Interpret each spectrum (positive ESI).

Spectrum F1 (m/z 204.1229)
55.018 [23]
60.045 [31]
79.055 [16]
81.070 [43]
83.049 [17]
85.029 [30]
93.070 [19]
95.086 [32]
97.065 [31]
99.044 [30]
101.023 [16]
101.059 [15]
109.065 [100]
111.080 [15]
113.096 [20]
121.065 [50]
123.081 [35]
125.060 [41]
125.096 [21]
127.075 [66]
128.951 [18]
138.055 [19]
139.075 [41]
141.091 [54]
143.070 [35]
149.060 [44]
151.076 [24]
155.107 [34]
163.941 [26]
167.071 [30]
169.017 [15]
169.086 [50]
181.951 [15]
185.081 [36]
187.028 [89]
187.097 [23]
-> Peaks explained: 141.091 C8H13O2+, 127.075 C7H11O2+, 121.065 C8H9O+, 109.065 C7H9O+. The ion is C9H18NO4+. It comes off at 0.8 min.

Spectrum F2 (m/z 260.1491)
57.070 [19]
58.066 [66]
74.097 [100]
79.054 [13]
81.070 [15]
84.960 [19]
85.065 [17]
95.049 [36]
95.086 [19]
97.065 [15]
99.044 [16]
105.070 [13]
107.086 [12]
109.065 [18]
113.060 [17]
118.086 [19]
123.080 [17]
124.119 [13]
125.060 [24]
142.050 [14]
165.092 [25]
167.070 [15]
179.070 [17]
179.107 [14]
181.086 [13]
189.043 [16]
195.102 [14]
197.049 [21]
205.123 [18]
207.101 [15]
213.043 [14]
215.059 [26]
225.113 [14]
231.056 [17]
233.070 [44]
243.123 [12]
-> Fragment formulas: 165.092 C10H13O2+, 95.049 C6H7O+. The ion is C12H22NO5+. It comes off at 0.9 min.

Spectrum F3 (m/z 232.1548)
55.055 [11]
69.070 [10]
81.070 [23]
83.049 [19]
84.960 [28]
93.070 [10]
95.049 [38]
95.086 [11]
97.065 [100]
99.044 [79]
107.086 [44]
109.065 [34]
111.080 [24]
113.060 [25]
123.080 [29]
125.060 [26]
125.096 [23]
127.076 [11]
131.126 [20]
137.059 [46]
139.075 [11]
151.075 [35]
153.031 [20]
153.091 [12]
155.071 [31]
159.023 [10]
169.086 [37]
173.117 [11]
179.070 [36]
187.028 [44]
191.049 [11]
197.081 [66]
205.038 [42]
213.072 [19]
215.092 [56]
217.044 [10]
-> Fragments: 137.059 C8H9O2+, 99.044 C5H7O2+, 97.065 C6H9O+. Ion C11H22NO4+, likely [M+NH4]+ of C11H18O4; structure open. It comes off at 1.0 min.

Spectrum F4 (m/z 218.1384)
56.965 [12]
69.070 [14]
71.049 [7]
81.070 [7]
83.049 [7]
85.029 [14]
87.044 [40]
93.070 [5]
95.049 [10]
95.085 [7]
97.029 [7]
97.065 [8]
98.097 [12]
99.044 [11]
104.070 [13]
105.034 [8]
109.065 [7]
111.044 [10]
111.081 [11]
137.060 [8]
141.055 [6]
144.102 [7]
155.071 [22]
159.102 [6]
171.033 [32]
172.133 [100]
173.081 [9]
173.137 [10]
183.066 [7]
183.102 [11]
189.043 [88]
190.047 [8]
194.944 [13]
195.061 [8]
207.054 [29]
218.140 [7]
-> Main product ions: 172.133 C9H18NO2+, 87.044 C4H7O2+. The ion is C10H20NO4+. It comes off at 0.9 min.

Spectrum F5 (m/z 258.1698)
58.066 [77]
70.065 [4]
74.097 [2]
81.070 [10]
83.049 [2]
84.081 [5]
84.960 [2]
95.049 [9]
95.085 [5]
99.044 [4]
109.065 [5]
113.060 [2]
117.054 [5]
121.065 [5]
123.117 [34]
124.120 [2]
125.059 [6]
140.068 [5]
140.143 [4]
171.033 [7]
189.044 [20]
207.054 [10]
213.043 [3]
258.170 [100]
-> Fragment formulas: 123.117 C9H15+, 95.049 C6H7O+, 81.070 C6H9+, 58.066 C3H8N+. The ion is C13H24NO4+. It comes off at 0.9 min.
Structure candidates for C13H23NO4 [M+H]+, most likely first: 4-oxo-4-(2,2,6,6-tetramethylpiperidin-4-yl)oxybutanoic acid, CC1(C)CC(OC(=O)CCC(=O)O)CC(C)(C)N1 24%; COC(=O)CC(=O)OC1CC(C)(C)NC(C)(C)C1 4%; other 72%

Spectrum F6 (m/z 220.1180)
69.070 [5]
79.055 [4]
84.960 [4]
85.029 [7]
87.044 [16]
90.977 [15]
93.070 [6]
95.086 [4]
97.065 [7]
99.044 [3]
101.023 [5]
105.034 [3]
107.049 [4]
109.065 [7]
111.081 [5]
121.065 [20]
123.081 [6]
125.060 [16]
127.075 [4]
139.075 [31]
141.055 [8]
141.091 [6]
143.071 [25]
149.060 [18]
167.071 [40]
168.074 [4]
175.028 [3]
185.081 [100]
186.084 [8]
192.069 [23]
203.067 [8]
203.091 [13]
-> Main product ions: 185.081 C9H13O4+, 167.071 C9H11O3+, 143.071 C7H11O3+, 139.075 C8H11O2+. Ion C9H18NO5+, likely [M+NH4]+ of C9H14O5; structure open. It comes off at 0.8 min.
Structure candidates for C9H14O5 [M+NH4]+, most likely first: 3-hydroxy-4-(6-oxooxan-2-yl)butanoic acid, O=C(O)CC(O)CC1CCCC(=O)O1 4%; 4-oxononanedioic acid, O=C(O)CCCCC(=O)CCC(=O)O 4%; O=C(O)CCC1CCC(CC(=O)O)O1 (in silico) 3%; other 89%

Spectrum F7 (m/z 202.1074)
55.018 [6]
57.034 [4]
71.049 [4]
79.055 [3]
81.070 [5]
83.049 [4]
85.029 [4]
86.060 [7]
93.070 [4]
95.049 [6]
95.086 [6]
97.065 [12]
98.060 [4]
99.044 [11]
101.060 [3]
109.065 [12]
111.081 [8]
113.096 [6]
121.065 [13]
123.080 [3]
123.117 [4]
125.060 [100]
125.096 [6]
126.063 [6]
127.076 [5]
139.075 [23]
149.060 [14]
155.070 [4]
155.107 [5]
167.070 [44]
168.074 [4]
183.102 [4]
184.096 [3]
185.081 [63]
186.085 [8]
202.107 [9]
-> Fragment formulas: 185.081 C9H13O4+, 167.070 C9H11O3+, 139.075 C8H11O2+, 125.060 C7H9O2+. The ion is C9H16NO4+. It comes off at 0.9 min.

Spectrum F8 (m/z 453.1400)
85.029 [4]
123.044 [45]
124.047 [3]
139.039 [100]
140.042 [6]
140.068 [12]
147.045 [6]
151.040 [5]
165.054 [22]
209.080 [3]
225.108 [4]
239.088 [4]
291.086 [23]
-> Assigned ions: 291.086 C15H15O6+, 165.054 C9H9O3+, 139.039 C7H7O3+, 123.044 C7H7O2+. Ion C21H25O11+, likely [M+H]+ of C21H24O11; structure open. Class: Flavonoids. It comes off at 0.9 min.
Structure candidates for C21H24O11 [M+H]+, most likely first: Catechin 7-O-glucopyranoside, OCC1OC(Oc2cc(O)c3c(c2)OC(c2ccc(O)c(O)c2)C(O)C3)C(O)C(O)C1O 50%; Catechin-5-O-glucoside, OCC1OC(Oc2cc(O)cc3c2CC(O)C(c2ccc(O)c(O)c2)O3)C(O)C(O)C1O 17%; Catechin 4'-O-glucopyranoside, OCC1OC(Oc2ccc(C3Oc4cc(O)cc(O)c4CC3O)cc2O)C(O)C(O)C1O 7%; Catechin 3'-glucoside, OCC1OC(Oc2cc(C3Oc4cc(O)cc(O)c4CC3O)ccc2O)C(O)C(O)C1O 5%; other 21%

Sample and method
Organism or sample type: Homo sapiens
Mass spectrometer: Q Exactive
Study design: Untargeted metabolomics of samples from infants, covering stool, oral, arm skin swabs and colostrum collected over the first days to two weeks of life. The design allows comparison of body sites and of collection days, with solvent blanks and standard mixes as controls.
Time: day 7
Method: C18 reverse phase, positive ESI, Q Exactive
Extract: ethanol-water (9:1)
Material: arm skin swab
